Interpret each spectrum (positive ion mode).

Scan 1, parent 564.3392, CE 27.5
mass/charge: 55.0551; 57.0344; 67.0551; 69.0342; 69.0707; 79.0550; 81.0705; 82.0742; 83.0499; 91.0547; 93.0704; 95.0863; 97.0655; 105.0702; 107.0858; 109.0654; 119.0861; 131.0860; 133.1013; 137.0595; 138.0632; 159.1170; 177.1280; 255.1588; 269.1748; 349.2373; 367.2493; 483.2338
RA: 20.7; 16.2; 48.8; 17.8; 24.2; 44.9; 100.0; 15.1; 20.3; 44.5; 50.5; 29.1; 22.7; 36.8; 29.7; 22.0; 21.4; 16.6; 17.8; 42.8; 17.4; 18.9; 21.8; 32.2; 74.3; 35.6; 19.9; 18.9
label: C4H7+; C3H5O+; C5H7+; C4H5O+; C5H9+; C6H7+; C6H9+; -; C5H7O+; C7H7+; C7H9+; C7H11+; C6H9O+; C8H9+; C8H11+; C7H9O+; C9H11+; C10H11+; C10H13+; C8H9O2+; -; C12H15+; C12H17O+; C14H23O4+; C15H25O4+; -; C21H35O5+; -
ID: C27H50NO11+; most likely C27H46O11 as [M+NH4]+. No structure assigned.

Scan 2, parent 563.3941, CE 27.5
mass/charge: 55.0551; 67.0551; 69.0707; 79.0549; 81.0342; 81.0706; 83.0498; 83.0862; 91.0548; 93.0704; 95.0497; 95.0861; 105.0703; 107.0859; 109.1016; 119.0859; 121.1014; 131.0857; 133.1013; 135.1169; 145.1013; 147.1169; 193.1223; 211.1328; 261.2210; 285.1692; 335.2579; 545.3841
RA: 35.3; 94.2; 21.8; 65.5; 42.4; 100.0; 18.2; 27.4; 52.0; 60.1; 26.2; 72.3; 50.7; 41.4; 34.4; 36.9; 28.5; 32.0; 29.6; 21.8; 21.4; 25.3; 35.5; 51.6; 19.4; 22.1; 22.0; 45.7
label: C4H7+; C5H7+; C5H9+; C6H7+; C5H5O+; C6H9+; C5H7O+; C6H11+; C7H7+; C7H9+; C6H7O+; C7H11+; C8H9+; C8H11+; C8H13+; C9H11+; C9H13+; C10H11+; C10H13+; C10H15+; C11H13+; C11H15+; C12H17O2+; C12H19O3+; C18H29O+; C15H25O5+; C21H35O3+; C33H53O6+ (H2O lost)
ID: The ion is C33H55O7+.

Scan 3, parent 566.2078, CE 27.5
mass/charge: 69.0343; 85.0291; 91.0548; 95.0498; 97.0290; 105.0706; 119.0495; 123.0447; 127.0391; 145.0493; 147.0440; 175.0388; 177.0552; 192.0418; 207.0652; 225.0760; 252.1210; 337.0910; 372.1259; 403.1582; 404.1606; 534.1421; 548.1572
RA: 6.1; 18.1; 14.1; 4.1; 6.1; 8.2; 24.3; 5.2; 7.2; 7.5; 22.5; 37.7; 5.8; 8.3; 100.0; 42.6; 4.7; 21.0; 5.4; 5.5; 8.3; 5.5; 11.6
label: C4H5O+; C4H5O2+; C7H7+; C6H7O+; C5H5O2+; C8H9+; C8H7O+; C7H7O2+; C6H7O3+; C6H9O4+; C9H7O2+; C10H7O3+; C10H9O3+; -; C11H11O4+; C11H13O5+; -; -; -; -; -; -; -
ID: C23H36NO15+; most likely C23H32O15 as [M+NH4]+. No structure assigned.

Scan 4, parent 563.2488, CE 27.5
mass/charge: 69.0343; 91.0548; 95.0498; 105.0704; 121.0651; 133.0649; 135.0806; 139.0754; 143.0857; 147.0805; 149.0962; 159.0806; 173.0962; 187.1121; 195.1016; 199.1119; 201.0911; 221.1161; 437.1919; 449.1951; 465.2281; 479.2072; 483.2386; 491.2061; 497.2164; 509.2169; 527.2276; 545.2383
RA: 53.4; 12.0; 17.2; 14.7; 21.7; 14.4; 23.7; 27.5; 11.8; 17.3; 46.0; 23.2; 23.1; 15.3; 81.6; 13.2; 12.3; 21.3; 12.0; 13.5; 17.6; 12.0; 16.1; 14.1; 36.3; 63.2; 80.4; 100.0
label: C4H5O+; C7H7+; C6H7O+; C8H9+; C8H9O+; C9H9O+; C9H11O+; C8H11O2+; C11H11+; C10H11O+; C10H13O+; C11H11O+; C12H13O+; C13H15O+; C11H15O3+; C14H15O+; C13H13O2+; -; -; -; C28H33O6+ (CH6O5 lost); C28H31O7+ (CH8O4 lost); C28H35O7+ (CH4O4 lost); C29H31O7+ (H8O4 lost); C28H33O8+ (CH6O3 lost); C29H33O8+ (3 H2O lost); C29H35O9+ (2 H2O lost); C29H37O10+ (H2O lost)
ID: The ion is C29H39O11+.

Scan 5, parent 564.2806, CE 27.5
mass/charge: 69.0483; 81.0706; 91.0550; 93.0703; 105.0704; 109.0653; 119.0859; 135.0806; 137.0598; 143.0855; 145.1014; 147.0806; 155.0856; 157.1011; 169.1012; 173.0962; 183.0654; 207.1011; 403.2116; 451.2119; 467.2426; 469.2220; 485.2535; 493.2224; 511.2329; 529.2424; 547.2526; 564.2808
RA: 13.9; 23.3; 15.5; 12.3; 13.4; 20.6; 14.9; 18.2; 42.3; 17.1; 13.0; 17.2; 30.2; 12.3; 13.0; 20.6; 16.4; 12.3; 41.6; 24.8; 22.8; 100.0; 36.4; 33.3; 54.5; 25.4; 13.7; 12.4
label: -; C6H9+; C7H7+; C7H9+; C8H9+; C7H9O+; C9H11+; C9H11O+; C8H9O2+; C11H11+; C11H13+; C10H11O+; C12H11+; C12H13+; C13H13+; C12H13O+; C9H11O4+; C12H15O3+; C23H31O6+; C27H31O6+; C28H35O6+ (CH7NO4 lost); C27H33O7+ (C2H9NO3 lost); C28H37O7+ (CH5NO3 lost); C29H33O7+ (H9NO3 lost); C29H35O8+ (2 H2O + NH3 lost); C29H37O9+ (H2O + NH3 lost); -; C29H42NO10+ precursor
ID: C29H42NO10+; most likely C29H38O10 as [M+NH4]+. No structure assigned.

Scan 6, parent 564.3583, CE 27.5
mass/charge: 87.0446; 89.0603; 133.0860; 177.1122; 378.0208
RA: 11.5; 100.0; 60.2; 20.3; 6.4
label: C4H7O2+; C4H9O2+; C6H13O3+; C8H17O4+; -
ID: Level 3: C24H50O13 | [M+NH4]+ | dodecaethylene glycol or isomer | OCCOCCOCCOCCOCCOCCOCCOCCOCCOCCOCCOCCO.

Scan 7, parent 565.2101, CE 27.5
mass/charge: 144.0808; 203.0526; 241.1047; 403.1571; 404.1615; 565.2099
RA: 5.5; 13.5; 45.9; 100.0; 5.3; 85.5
label: -; C6H12NaO6+; C10H18NaO5+; C16H28NaO10+; -; C22H38NaO15+ precursor
ID: C22H38NaO15+; most likely C22H38O15 as [M+Na]+. No structure assigned.

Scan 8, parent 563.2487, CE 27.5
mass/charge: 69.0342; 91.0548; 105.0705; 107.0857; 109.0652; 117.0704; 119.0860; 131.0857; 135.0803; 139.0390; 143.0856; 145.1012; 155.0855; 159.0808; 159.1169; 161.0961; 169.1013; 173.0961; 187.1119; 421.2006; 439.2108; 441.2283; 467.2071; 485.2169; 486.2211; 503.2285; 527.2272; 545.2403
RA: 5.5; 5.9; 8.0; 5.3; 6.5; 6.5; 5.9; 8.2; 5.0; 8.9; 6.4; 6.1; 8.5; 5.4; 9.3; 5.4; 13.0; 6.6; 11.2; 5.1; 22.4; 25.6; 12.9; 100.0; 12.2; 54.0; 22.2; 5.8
label: C4H5O+; C7H7+; C8H9+; C8H11+; C7H9O+; C9H9+; C9H11+; C10H11+; C9H11O+; C7H7O3+; C11H11+; C11H13+; C12H11+; C11H11O+; C12H15+; C11H13O+; C13H13+; C12H13O+; C13H15O+; C26H29O5+; -; C26H33O6+; C27H31O7+ (C2H8O4 lost); C27H33O8+ (C2H6O3 lost); -; C27H35O9+ (C2H4O2 lost); C29H35O9+ (2 H2O lost); C29H37O10+ (H2O lost)
ID: The ion is C29H39O11+.

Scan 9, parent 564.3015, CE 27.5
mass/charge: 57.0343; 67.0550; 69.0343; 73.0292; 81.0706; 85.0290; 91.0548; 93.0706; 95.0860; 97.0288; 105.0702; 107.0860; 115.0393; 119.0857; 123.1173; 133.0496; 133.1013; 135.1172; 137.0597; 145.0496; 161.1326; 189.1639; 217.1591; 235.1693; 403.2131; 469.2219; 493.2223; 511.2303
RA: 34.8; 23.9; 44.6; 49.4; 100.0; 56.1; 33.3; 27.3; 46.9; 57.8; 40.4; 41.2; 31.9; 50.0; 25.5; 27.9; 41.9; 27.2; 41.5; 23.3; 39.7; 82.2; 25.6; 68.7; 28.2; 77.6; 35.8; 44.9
label: C3H5O+; C5H7+; C4H5O+; C3H5O2+; C6H9+; C4H5O2+; C7H7+; C7H9+; C7H11+; C5H5O2+; C8H9+; C8H11+; C5H7O3+; C9H11+; C9H15+; C5H9O4+; C10H13+; C10H15+; C8H9O2+; C6H9O4+; C12H17+; C14H21+; C15H21O+; C15H23O2+; C23H31O6+; -; -; -
ID: C26H46NO12+; most likely C26H42O12 as [M+NH4]+. No structure assigned.

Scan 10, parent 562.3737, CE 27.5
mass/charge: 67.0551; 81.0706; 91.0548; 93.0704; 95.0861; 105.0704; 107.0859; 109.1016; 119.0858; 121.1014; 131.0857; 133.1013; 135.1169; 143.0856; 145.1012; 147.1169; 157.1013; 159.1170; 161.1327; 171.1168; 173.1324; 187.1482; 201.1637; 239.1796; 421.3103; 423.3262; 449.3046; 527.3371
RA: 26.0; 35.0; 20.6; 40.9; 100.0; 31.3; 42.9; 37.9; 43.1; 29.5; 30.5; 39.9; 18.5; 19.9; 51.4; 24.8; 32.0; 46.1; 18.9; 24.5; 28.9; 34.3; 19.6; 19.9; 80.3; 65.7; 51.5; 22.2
label: C5H7+; C6H9+; C7H7+; C7H9+; C7H11+; C8H9+; C8H11+; C8H13+; C9H11+; C9H13+; C10H11+; C10H13+; C10H15+; C11H11+; C11H13+; C11H15+; C12H13+; C12H15+; C12H17+; C13H15+; C13H17+; C14H19+; C15H21+; -; -; C29H43O2+; -; C32H47O6+ (H2O + NH3 lost)
ID: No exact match. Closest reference: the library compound, C=C(CCC(C)C1CCC2(C)C3=C(CC(O)C12C)C1(C)CCC(OC(=O)CC(=O)O)C(C)(C)C1CC3)C(C)C(=O)O ([M+NH4]+ 590.4051), shifted by -28.0313 (-C2H4). (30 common, 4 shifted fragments) That gives C32H48O7 ([M+NH4]+). Treat the relationship as a lead only.

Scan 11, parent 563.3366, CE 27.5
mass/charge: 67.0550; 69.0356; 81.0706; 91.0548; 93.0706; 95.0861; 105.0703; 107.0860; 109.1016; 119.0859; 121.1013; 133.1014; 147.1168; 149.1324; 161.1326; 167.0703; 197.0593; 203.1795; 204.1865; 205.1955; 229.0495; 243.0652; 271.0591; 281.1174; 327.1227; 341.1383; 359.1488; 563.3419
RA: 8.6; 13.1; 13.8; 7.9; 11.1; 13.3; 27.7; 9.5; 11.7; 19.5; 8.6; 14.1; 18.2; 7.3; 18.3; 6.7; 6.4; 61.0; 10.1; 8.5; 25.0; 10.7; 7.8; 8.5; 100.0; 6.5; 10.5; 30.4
label: C5H7+; -; C6H9+; C7H7+; C7H9+; C7H11+; C8H9+; C8H11+; C8H13+; C9H11+; C9H13+; C10H13+; C11H15+; C11H17+; C12H17+; C9H11O3+; C13H9O2+; C15H23+; -; C15H25+; C13H9O4+; C14H11O4+; -; C18H17O3+; C19H19O5+; C20H21O5+; C20H23O6+; C35H47O6+ precursor
ID: Best ion formula, uncertain: C35H47O6+.

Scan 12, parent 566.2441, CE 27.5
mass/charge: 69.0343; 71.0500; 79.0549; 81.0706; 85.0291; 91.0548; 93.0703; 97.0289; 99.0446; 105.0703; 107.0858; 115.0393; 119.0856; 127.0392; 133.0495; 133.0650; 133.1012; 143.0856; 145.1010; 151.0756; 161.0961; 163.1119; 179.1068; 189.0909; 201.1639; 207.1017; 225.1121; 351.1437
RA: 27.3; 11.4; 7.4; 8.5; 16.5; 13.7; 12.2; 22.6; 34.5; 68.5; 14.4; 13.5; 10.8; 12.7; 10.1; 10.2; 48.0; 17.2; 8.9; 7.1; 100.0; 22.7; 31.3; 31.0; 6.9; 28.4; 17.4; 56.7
label: C4H5O+; C4H7O+; C6H7+; C6H9+; C4H5O2+; C7H7+; C7H9+; C5H5O2+; C5H7O2+; C8H9+; C8H11+; C5H7O3+; C9H11+; C6H7O3+; C5H9O4+; C9H9O+; C10H13+; C11H11+; C11H13+; C9H11O2+; C11H13O+; C11H15O+; C11H15O2+; C12H13O2+; C15H21+; C12H15O3+; C12H17O4+; -
ID: C24H40NO14+; most likely C24H36O14 as [M+NH4]+. No structure assigned.

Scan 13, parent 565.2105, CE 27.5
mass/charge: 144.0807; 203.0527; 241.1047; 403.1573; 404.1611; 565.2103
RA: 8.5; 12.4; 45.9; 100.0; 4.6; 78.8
label: -; C6H12NaO6+; C10H18NaO5+; C16H28NaO10+; -; C22H38NaO15+ precursor
ID: C22H38NaO15+; most likely C22H38O15 as [M+Na]+. No structure assigned.

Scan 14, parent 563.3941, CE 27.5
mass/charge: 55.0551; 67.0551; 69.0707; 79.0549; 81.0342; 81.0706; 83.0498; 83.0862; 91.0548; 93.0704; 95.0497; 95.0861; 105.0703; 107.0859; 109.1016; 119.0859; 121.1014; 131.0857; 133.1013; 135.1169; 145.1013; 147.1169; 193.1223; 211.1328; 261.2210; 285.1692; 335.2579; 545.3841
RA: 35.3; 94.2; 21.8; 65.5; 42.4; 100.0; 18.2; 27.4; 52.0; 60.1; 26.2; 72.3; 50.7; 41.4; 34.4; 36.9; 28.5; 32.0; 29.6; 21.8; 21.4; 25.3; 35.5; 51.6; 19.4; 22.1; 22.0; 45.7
label: C4H7+; C5H7+; C5H9+; C6H7+; C5H5O+; C6H9+; C5H7O+; C6H11+; C7H7+; C7H9+; C6H7O+; C7H11+; C8H9+; C8H11+; C8H13+; C9H11+; C9H13+; C10H11+; C10H13+; C10H15+; C11H13+; C11H15+; C12H17O2+; C12H19O3+; C18H29O+; C15H25O5+; C21H35O3+; C33H53O6+ (H2O lost)
ID: The ion is C33H55O7+.

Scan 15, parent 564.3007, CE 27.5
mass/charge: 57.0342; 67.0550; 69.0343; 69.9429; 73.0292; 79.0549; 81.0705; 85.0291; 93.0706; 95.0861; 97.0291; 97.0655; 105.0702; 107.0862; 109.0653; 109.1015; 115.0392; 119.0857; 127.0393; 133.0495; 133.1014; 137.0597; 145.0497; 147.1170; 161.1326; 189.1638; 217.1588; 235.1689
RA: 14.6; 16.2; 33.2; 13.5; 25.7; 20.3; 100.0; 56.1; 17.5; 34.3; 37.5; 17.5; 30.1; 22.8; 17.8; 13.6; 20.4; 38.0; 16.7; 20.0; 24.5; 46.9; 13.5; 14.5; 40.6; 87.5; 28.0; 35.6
label: C3H5O+; C5H7+; C4H5O+; -; C3H5O2+; C6H7+; C6H9+; C4H5O2+; C7H9+; C7H11+; C5H5O2+; C6H9O+; C8H9+; C8H11+; C7H9O+; C8H13+; C5H7O3+; C9H11+; C6H7O3+; C5H9O4+; C10H13+; C8H9O2+; C6H9O4+; C11H15+; C12H17+; C14H21+; C15H21O+; C15H23O2+
ID: C26H46NO12+; most likely C26H42O12 as [M+NH4]+. No structure assigned.

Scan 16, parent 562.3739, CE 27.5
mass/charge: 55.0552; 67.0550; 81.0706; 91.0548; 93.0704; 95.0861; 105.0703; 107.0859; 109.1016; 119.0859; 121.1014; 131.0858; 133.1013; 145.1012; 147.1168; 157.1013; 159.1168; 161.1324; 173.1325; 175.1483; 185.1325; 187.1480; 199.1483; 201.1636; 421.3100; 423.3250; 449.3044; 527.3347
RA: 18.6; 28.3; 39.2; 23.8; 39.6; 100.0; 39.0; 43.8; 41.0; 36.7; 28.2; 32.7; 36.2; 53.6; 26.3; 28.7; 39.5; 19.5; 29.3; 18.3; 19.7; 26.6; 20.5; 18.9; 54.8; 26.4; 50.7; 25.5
label: C4H7+; C5H7+; C6H9+; C7H7+; C7H9+; C7H11+; C8H9+; C8H11+; C8H13+; C9H11+; C9H13+; C10H11+; C10H13+; C11H13+; C11H15+; C12H13+; C12H15+; C12H17+; C13H17+; C13H19+; C14H17+; C14H19+; C15H19+; C15H21+; -; -; -; -
ID: Level 3: related to the [M+NH4]+ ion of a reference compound, C=C(CCC(C)C1CCC2(C)C3=C(CC(O)C12C)C1(C)CCC(OC(=O)CC(=O)O)C(C)(C)C1CC3)C(C)C(=O)O, with -C2H4 (-28.0313 Da). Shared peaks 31, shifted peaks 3. So [M+NH4]+ of C32H48O7. The scaffold is a hypothesis.

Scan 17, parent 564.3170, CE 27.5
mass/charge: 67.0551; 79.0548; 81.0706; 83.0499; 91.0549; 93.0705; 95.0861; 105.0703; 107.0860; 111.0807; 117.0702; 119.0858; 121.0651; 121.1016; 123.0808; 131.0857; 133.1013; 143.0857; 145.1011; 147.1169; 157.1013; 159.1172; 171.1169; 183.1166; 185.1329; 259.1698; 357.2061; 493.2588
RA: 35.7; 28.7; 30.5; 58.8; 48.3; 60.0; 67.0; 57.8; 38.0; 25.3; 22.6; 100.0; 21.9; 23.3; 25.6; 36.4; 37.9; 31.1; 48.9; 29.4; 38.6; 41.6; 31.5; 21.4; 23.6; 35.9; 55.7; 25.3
label: C5H7+; C6H7+; C6H9+; C5H7O+; C7H7+; C7H9+; C7H11+; C8H9+; C8H11+; C7H11O+; C9H9+; C9H11+; C8H9O+; C9H13+; C8H11O+; C10H11+; C10H13+; C11H11+; C11H13+; C11H15+; C12H13+; C12H15+; C13H15+; C14H15+; C14H17+; C17H23O2+; C22H29O4+; C30H37O6+ (H9NO3 lost)
ID: The ion is C30H46NO9+.

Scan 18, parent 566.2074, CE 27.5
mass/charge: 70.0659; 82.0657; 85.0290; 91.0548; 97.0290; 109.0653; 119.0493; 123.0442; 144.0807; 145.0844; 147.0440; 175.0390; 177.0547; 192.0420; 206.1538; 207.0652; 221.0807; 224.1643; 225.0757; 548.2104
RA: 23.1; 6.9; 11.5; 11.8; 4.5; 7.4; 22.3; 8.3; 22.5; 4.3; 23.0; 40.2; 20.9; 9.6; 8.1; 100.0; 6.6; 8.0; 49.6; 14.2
label: -; -; C4H5O2+; C7H7+; C5H5O2+; C7H9O+; C8H7O+; C7H7O2+; -; -; C9H7O2+; C10H7O3+; C10H9O3+; -; C13H20NO+; C11H11O4+; C12H13O4+; C13H22NO2+; C11H13O5+; -
ID: The ion is C23H36NO15+. Likely class: Cinnamic acids and derivatives.

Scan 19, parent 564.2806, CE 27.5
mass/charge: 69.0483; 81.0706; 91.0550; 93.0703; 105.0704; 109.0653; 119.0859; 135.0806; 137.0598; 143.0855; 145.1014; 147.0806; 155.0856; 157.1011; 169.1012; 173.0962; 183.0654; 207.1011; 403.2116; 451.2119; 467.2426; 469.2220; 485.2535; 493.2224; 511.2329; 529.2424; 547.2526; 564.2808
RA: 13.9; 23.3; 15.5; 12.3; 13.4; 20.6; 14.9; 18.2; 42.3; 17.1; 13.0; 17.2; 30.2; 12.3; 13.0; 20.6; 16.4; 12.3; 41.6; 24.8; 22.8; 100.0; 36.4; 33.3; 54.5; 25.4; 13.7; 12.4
label: -; C6H9+; C7H7+; C7H9+; C8H9+; C7H9O+; C9H11+; C9H11O+; C8H9O2+; C11H11+; C11H13+; C10H11O+; C12H11+; C12H13+; C13H13+; C12H13O+; C9H11O4+; C12H15O3+; C23H31O6+; C27H31O6+; C28H35O6+ (CH7NO4 lost); C27H33O7+ (C2H9NO3 lost); C28H37O7+ (CH5NO3 lost); C29H33O7+ (H9NO3 lost); C29H35O8+ (2 H2O + NH3 lost); C29H37O9+ (H2O + NH3 lost); -; C29H42NO10+ precursor
ID: C29H42NO10+; most likely C29H38O10 as [M+NH4]+. No structure assigned.

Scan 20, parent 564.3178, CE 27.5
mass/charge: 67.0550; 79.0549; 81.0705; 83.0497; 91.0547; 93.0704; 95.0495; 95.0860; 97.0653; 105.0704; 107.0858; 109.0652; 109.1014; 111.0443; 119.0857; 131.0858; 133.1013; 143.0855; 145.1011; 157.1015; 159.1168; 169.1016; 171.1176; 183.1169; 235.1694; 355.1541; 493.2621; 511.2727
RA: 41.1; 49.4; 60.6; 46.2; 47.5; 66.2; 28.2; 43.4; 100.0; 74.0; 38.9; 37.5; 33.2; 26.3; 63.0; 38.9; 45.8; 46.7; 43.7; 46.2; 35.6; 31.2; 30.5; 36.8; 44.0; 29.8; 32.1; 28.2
label: C5H7+; C6H7+; C6H9+; C5H7O+; C7H7+; C7H9+; C6H7O+; C7H11+; C6H9O+; C8H9+; C8H11+; C7H9O+; C8H13+; C6H7O2+; C9H11+; C10H11+; C10H13+; C11H11+; C11H13+; C12H13+; C12H15+; C13H13+; C13H15+; C14H15+; C15H23O2+; -; -; -
ID: C30H46NO9+; most likely C30H42O9 as [M+NH4]+. No structure assigned.

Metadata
Source given for the study: Schisandra chinensis
MS platform: Q Exactive
Data set: Reference metabolome of Schisandra chinensis, several tissues, redundant spectra removed
